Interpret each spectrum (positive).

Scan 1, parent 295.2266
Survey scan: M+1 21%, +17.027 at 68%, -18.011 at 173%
peak_list = {57.0706: (165, "C4H9+"), 113.0964: (85, "C7H13O+ (loss of C11H18O2)"), 127.1118: (85, "C8H15O+ (loss of C10H16O2)"), 133.0649: (88, "C9H9O+ (loss of C9H22O2)"), 151.1121: (82, "C10H15O+ (loss of C8H16O2)"), 165.1275: (152, "C11H17O+ (loss of C7H14O2)"), 179.1431: (253, "C12H19O+ (loss of C6H12O2)"), 277.2162: (445, "C18H29O2+ (loss of H2O)"), 278.2196: 180, 295.2262: (999, "C18H31O3+ (precursor)")}
Result: Likely formula C18H30O3 ([M+H]+, ion C18H31O3+). Observed at 1.5 min.
Chance of each structure for C18H30O3 [M+H]+: 8-(5-hexylfuran-2-yl)octanoic acid, CCCCCCc1ccc(CCCCCCCC(=O)O)o1 41% | not listed 59%

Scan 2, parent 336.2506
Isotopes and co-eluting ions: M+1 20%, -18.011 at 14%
peak_list = {180.0993: (48, "C8H15NNaO2+ (loss of C10H20O)"), 194.1153: (73, "C9H17NNaO2+ (loss of C9H18O)"), 208.1307: (51, "C10H19NNaO2+ (loss of C8H16O)"), 216.7459: 7, 222.1467: (7, "C11H21NNaO2+ (loss of C7H14O)"), 336.2507: (999, "C18H35NNaO3+ (precursor)")}
Result: Ion formula C18H35NNaO3+; adduct and structure open. Another ion of the same compound would help confirm this. Observed at 1.6 min.

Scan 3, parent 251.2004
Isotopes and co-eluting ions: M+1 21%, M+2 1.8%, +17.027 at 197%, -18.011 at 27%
peak_list = {67.0549: (297, "C5H7+ (loss of C11H20O2)"), 81.0704: (434, "C6H9+ (loss of C10H18O2)"), 95.0860: (510, "C7H11+ (loss of C9H16O2)"), 99.0808: (324, "C6H11O+ (loss of C10H16O)"), 109.1014: (380, "C8H13+ (loss of C8H14O2)"), 113.0963: (338, "C7H13O+ (loss of C9H14O)"), 121.1014: (269, "C9H13+ (loss of C7H14O2)"), 125.0963: (359, "C8H13O+ (loss of C8H14O)"), 135.1169: (245, "C10H15+ (loss of C6H12O2)"), 251.2010: (999, "C16H27O2+ (precursor)")}
Result: Ion formula C16H27O2+; adduct and structure open. Observed at 1.6 min.

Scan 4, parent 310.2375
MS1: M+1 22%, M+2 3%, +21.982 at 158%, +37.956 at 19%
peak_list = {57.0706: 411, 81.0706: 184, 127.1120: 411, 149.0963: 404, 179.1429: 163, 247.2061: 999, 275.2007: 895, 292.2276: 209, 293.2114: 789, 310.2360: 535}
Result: No annotation. Observed at 1.7 min.

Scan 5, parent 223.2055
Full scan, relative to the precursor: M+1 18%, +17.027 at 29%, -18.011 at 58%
peak_list = {55.0186: (129, "C3H3O+ (loss of C12H24)"), 67.0550: (108, "C5H7+ (loss of C10H20O)"), 81.0705: (206, "C6H9+ (loss of C9H18O)"), 95.0861: (205, "C7H11+ (loss of C8H16O)"), 97.1017: (108, "C7H13+ (loss of C8H14O)"), 109.1017: (114, "C8H13+ (loss of C7H14O)"), 121.1017: (118, "C9H13+ (loss of C6H14O)"), 125.0965: (495, "C8H13O+ (loss of C7H14)"), 141.1276: (321, "C9H17O+ (loss of C6H10)"), 223.2058: (999, "C15H27O+ (precursor)")}
Result: Ion formula C15H27O+; adduct and structure open. Observed at 1.7 min.

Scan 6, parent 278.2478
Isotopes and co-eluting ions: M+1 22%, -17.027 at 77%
peak_list = {67.0548: (319, "C5H7+"), 81.0704: (606, "C6H9+ (loss of C12H23NO)"), 95.0860: (559, "C7H11+ (loss of C11H21NO)"), 109.1014: (449, "C8H13+ (loss of C10H19NO)"), 121.1015: (304, "C9H13+ (loss of C9H19NO)"), 135.1170: (277, "C10H15+ (loss of C8H17NO)"), 163.1479: (291, "C12H19+ (loss of C6H13NO)"), 243.2107: (475, "C18H27+ (loss of H2O + NH3)"), 261.2213: (999, "C18H29O+ (loss of NH3)"), 278.2482: (647, "C18H32NO+ (precursor)")}
Result: Ion formula C18H32NO+; adduct and structure open. Observed at 1.7 min.

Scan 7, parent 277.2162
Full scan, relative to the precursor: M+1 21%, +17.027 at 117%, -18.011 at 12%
peak_list = {67.0548: (89, "C5H7+"), 81.0704: (126, "C6H9+ (loss of C12H20O2)"), 93.0703: (166, "C7H9+ (loss of C11H20O2)"), 95.0859: (113, "C7H11+ (loss of C11H18O2)"), 107.0858: (131, "C8H11+ (loss of C10H18O2)"), 121.1014: (121, "C9H13+ (loss of C9H16O2)"), 135.1168: (170, "C10H15+ (loss of C8H14O2)"), 149.1326: (105, "C11H17+ (loss of C7H12O2)"), 259.2053: 83, 277.2159: (999, "C18H29O2+ (precursor)")}
Result: Ion formula C18H29O2+; adduct and structure open. Observed at 1.8 min.

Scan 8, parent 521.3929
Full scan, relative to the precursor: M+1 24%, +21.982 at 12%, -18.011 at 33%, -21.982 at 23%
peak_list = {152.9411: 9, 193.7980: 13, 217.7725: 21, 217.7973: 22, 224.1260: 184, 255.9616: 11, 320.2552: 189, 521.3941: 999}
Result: Unknown. Observed at 1.9 min.

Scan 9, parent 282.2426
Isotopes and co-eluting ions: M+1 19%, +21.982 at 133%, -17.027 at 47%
peak_list = {57.0706: (875, "C4H9+"), 69.0704: (625, "C5H9+"), 81.0704: (701, "C6H9+"), 95.0860: (693, "C7H11+ (loss of C10H21NO2)"), 109.1014: (635, "C8H13+ (loss of C9H19NO2)"), 121.1013: (667, "C9H13+ (loss of C8H19NO2)"), 127.1118: (851, "C8H15O+ (loss of C9H17NO)"), 135.1170: (573, "C10H15+ (loss of C7H17NO2)"), 139.1118: (873, "C9H15O+ (loss of C8H17NO)"), 265.2163: (999, "C17H29O2+ (loss of NH3)")}
Result: Ion formula C17H32NO2+; adduct and structure open. Observed at 1.9 min.

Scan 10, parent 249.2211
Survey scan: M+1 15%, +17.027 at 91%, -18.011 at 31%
peak_list = {67.0549: (118, "C5H7+ (loss of C12H22O)"), 69.0705: (92, "C5H9+ (loss of C12H20O)"), 81.0704: (173, "C6H9+ (loss of C11H20O)"), 95.0495: (103, "C6H7O+ (loss of C11H22)"), 95.0859: (166, "C7H11+ (loss of C10H18O)"), 109.1014: (138, "C8H13+ (loss of C9H16O)"), 133.1014: (91, "C10H13+ (loss of C7H16O)"), 151.1118: (229, "C10H15O+ (loss of C7H14)"), 231.2106: (132, "C17H27+ (loss of H2O)"), 249.2210: (999, "C17H29O+ (precursor)")}
Result: Ion formula C17H29O+; adduct and structure open. Observed at 1.9 min.

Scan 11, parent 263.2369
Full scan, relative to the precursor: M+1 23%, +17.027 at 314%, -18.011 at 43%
peak_list = {67.0549: (185, "C5H7+ (loss of C13H24O)"), 81.0704: (339, "C6H9+ (loss of C12H22O)"), 95.0860: (401, "C7H11+ (loss of C11H20O)"), 109.1015: (277, "C8H13+ (loss of C10H18O)"), 121.1014: (100, "C9H13+ (loss of C9H18O)"), 123.1170: (151, "C9H15+ (loss of C9H16O)"), 133.1012: (84, "C10H13+ (loss of C8H18O)"), 147.1168: (87, "C11H15+ (loss of C7H16O)"), 245.2264: (275, "C18H29+ (loss of H2O)"), 263.2367: (999, "C18H31O+ (precursor)")}
Result: Ion formula C18H31O+; adduct and structure open. Likely class: Fatty Acyls. Observed at 1.9 min.

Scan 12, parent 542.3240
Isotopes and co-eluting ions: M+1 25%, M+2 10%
peak_list = {86.0972: (65, "C5H12N+"), 104.1074: (47, "C5H14NO+"), 125.0002: 26, 184.0736: (999, "C5H15NO4P+"), 215.0848: (66, "C10H16O3P+")}
Result: Lipid: LPC 20:5 (C28H48NO7P, [M+H]+). The chain is known only by its carbons and double bonds. Observed at 2.0 min.

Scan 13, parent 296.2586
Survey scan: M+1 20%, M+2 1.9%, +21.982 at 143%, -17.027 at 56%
peak_list = {57.0707: (689, "C4H9+"), 81.0706: (423, "C6H9+"), 95.0862: (412, "C7H11+"), 109.1018: (385, "C8H13+ (loss of C10H21NO2)"), 127.1122: (590, "C8H15O+ (loss of C10H19NO)"), 135.1172: (429, "C10H15+ (loss of C8H19NO2)"), 141.1276: (467, "C9H17O+ (loss of C9H17NO)"), 153.1277: (451, "C10H17O+ (loss of C8H17NO)"), 261.2224: (302, "C18H29O+ (loss of H2O + NH3)"), 279.2324: (999, "C18H31O2+ (loss of NH3)")}
Result: Ion formula C18H34NO2+; adduct and structure open. Observed at 2.0 min.

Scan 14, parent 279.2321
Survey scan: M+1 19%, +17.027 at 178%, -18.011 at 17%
peak_list = {57.0707: (440, "C4H9+"), 67.0550: (381, "C5H7+"), 81.0706: (494, "C6H9+ (loss of C12H22O2)"), 95.0861: (473, "C7H11+ (loss of C11H20O2)"), 109.1017: (398, "C8H13+ (loss of C10H18O2)"), 121.1016: (209, "C9H13+ (loss of C9H18O2)"), 127.1122: (275, "C8H15O+ (loss of C10H16O)"), 135.1171: (232, "C10H15+ (loss of C8H16O2)"), 261.2219: (228, "C18H29O+ (loss of H2O)"), 279.2322: (999, "C18H31O2+ (precursor)")}
Result: Ion formula C18H31O2+; adduct and structure open. Likely class: Fatty Acyls. Observed at 2.0 min.

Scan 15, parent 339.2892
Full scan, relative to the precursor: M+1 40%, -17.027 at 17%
peak_list = {67.0548: (161, "C5H7+"), 69.0705: (161, "C5H9+"), 81.0704: (313, "C6H9+"), 95.0860: (256, "C7H11+"), 109.1015: (220, "C8H13+"), 123.1169: (142, "C9H15+"), 135.1166: (194, "C10H15+"), 153.1274: (397, "C10H17O+ (loss of C11H22O2)"), 261.2209: 166, 279.2321: (999, "C18H31O2+ (loss of C3H8O)")}
Result: Likely formula C21H38O3 ([M+H]+, ion C21H39O3+). Observed at 2.0 min.

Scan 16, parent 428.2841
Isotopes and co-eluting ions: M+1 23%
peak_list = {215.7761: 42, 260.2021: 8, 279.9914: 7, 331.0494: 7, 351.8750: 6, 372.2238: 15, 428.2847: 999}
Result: Unassigned. Observed at 2.0 min.

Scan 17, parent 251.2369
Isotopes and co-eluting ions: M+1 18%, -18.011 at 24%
peak_list = {57.0705: (165, "C4H9+ (loss of C13H22O)"), 69.0705: (325, "C5H9+ (loss of C12H22O)"), 81.0705: (247, "C6H9+ (loss of C11H22O)"), 83.0861: (197, "C6H11+ (loss of C11H20O)"), 95.0860: (338, "C7H11+ (loss of C10H20O)"), 109.1014: (196, "C8H13+ (loss of C9H18O)"), 135.1169: (156, "C10H15+ (loss of C7H16O)"), 153.1275: (424, "C10H17O+ (loss of C7H14)"), 169.1587: (269, "C11H21O+ (loss of C6H10)"), 251.2369: (999, "C17H31O+ (precursor)")}
Result: Ion formula C17H31O+; adduct and structure open. Likely class: Organooxygen compounds. Observed at 2.0 min.

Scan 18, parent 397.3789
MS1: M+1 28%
peak_list = {85.0290: (98, "C4H5O2+"), 100.1128: (100, "C6H14N+"), 102.1282: (999, "C6H16N+"), 119.0859: (482, "C9H11+"), 144.1150: 56, 215.1961: 113, 215.2215: 352, 262.9272: 70, 324.7368: 70}
Result: Ion formula C24H49N2O2+; adduct and structure open. Observed at 2.0 min.

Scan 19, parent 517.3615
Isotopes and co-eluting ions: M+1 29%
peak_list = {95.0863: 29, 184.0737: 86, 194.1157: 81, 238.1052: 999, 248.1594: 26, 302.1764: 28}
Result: No annotation. Observed at 2.1 min.

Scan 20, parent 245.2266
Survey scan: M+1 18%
peak_list = {81.0705: (61, "C6H9+ (loss of C12H20)"), 95.0861: (78, "C7H11+ (loss of C11H18)"), 119.0859: (95, "C9H11+ (loss of C9H18)"), 121.1015: (80, "C9H13+ (loss of C9H16)"), 133.1014: (163, "C10H13+ (loss of C8H16)"), 147.1170: (152, "C11H15+ (loss of C7H14)"), 161.1327: (157, "C12H17+ (loss of C6H12)"), 163.1484: (79, "C12H19+ (loss of C6H10)"), 175.1485: (100, "C13H19+ (loss of C5H10)"), 245.2267: (999, "C18H29+ (precursor)")}
Result: Ion formula C18H29+; adduct and structure open. Observed at 2.1 min.

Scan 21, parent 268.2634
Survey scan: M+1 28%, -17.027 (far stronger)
peak_list = {57.0706: (34, "C4H9+"), 69.0704: (30, "C5H9+ (loss of C12H25NO)"), 81.0704: (37, "C6H9+ (loss of C11H25NO)"), 83.0862: (39, "C6H11+ (loss of C11H23NO)"), 95.0862: (35, "C7H11+ (loss of C10H23NO)"), 97.1017: (44, "C7H13+ (loss of C10H21NO)"), 136.0621: 34, 212.1204: 39, 233.2268: (32, "C17H29+ (loss of H2O + NH3)"), 268.2638: (999, "C17H34NO+ (precursor)")}
Result: Ion formula C17H34NO+; adduct and structure open. Observed at 2.1 min.

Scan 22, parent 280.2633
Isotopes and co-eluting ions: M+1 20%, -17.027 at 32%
peak_list = {67.0549: (311, "C5H7+"), 69.0706: (393, "C5H9+"), 81.0705: (659, "C6H9+ (loss of C12H25NO)"), 83.0861: (404, "C6H11+ (loss of C12H23NO)"), 95.0861: (650, "C7H11+ (loss of C11H23NO)"), 109.1016: (464, "C8H13+ (loss of C10H21NO)"), 123.1171: (321, "C9H15+ (loss of C9H19NO)"), 245.2267: (687, "C18H29+ (loss of H2O + NH3)"), 263.2372: (717, "C18H31O+ (loss of NH3)"), 280.2643: (999, "C18H34NO+ (precursor)")}
Result: Ion formula C18H34NO+; adduct and structure open. Likely class: Fatty Acyls. Observed at 2.1 min.

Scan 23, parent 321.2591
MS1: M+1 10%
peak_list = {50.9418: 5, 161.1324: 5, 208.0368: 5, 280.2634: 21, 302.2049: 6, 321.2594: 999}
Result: Unknown. Observed at 2.1 min.

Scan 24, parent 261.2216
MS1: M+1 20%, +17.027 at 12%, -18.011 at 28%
peak_list = {81.0706: (66, "C6H9+ (loss of C12H20O)"), 93.0704: (58, "C7H9+ (loss of C11H20O)"), 95.0861: (66, "C7H11+ (loss of C11H18O)"), 107.0860: (50, "C8H11+ (loss of C10H18O)"), 121.1015: (75, "C9H13+ (loss of C9H16O)"), 135.1170: (75, "C10H15+ (loss of C8H14O)"), 149.1326: (51, "C11H17+ (loss of C7H12O)"), 163.1121: (51, "C11H15O+ (loss of C7H14)"), 243.2110: (137, "C18H27+ (loss of H2O)"), 261.2216: (999, "C18H29O+ (precursor)")}
Result: Ion formula C18H29O+; adduct and structure open. Likely class: Fatty Acyls. Observed at 2.1 min.

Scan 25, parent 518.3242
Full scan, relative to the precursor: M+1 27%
peak_list = {60.0813: 25, 86.0970: (75, "C5H12N+"), 104.1074: (330, "C5H14NO+"), 124.9998: 23, 184.0734: (999, "C5H15NO4P+"), 215.0839: (48, "C10H16O3P+"), 238.1051: 23, 500.3152: 31, 518.3208: (54, "C26H49NO7P+ (precursor)")}
Result: Level 3: LPC 18:3 | C26H48NO7P | [M+H]+. Observed at 2.2 min.

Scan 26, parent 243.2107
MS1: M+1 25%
peak_list = {131.0856: (69, "C10H11+ (loss of C8H16)"), 133.1014: (28, "C10H13+ (loss of C8H14)"), 145.1013: (74, "C11H13+ (loss of C7H14)"), 147.1168: (37, "C11H15+ (loss of C7H12)"), 159.1168: (80, "C12H15+ (loss of C6H12)"), 161.1328: (46, "C12H17+ (loss of C6H10)"), 173.1326: (86, "C13H17+ (loss of C5H10)"), 187.1481: (54, "C14H19+ (loss of C4H8)"), 201.1641: (26, "C15H21+ (loss of C3H6)"), 243.2108: (999, "C18H27+ (precursor)")}
Result: Ion formula C18H27+; adduct and structure open. Observed at 2.2 min.

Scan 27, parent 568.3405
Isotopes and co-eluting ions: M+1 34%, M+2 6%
peak_list = {86.0971: (68, "C5H12N+"), 104.1075: (49, "C5H14NO+"), 125.0002: 32, 184.0736: (999, "C5H15NO4P+")}
Result: Lipid: LPC 22:6 (C30H50NO7P, [M+H]+). Observed at 2.2 min.

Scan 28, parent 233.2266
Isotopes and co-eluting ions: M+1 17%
peak_list = {67.0550: (161, "C5H7+ (loss of C12H22)"), 81.0706: (210, "C6H9+ (loss of C11H20)"), 93.0705: (133, "C7H9+ (loss of C10H20)"), 95.0861: (211, "C7H11+ (loss of C10H18)"), 107.0860: (134, "C8H11+ (loss of C9H18)"), 109.1017: (92, "C8H13+ (loss of C9H16)"), 121.1016: (541, "C9H13+ (loss of C8H16)"), 135.1171: (481, "C10H15+ (loss of C7H14)"), 149.1329: (184, "C11H17+ (loss of C6H12)"), 233.2268: (999, "C17H29+ (precursor)")}
Result: Ion formula C17H29+; adduct and structure open. Observed at 2.2 min.

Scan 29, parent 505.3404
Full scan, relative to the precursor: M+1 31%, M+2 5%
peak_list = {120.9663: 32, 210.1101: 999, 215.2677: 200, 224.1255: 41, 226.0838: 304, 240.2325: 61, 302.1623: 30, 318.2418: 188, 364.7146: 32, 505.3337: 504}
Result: Unknown. Observed at 2.3 min.

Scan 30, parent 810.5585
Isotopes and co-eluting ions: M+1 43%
peak_list = {57.0705: (157, "C4H9+"), 60.9754: 189, 71.0860: (318, "C5H11+"), 85.1015: (205, "C6H13+"), 87.0447: (361, "C4H7O2+"), 89.0602: (999, "C4H9O2+"), 133.0860: (674, "C6H13O3+"), 247.2055: 290, 291.2308: 301, 302.2095: 154}
Result: Likely formula C41H76O14 ([M+NH4]+, ion C41H80NO14+). Likely class: Phenol ethers. Observed at 2.3 min.
Chance of each structure for C41H76O14 [M+NH4]+: CCCCCCCCCc1ccc(OCCOCCOCCOCCOCCOCCOCCOCCOCCOCCOCCOCCOCCO)cc1 46% | CCCCCCC(C)(C)c1ccc(OCCOCCOCCOCCOCCOCCOCCOCCOCCOCCOCCOCCOCCO)cc1 7% | CCC(C)CCC(CC)c1ccc(OCCOCCOCCOCCOCCOCCOCCOCCOCCOCCOCCOCCOCCO)cc1 5% | CCCCCC(C)(CC)c1ccc(OCCOCCOCCOCCOCCOCCOCCOCCOCCOCCOCCOCCOCCO)cc1 4% | not listed 38%

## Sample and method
Source: Mus musculus
Acquired on: Thermo Q Exactive HF-X Orbitrap
Genotype: wild type
Method: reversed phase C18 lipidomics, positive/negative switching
Material: liver
Strain: C57BL/6J
Extract: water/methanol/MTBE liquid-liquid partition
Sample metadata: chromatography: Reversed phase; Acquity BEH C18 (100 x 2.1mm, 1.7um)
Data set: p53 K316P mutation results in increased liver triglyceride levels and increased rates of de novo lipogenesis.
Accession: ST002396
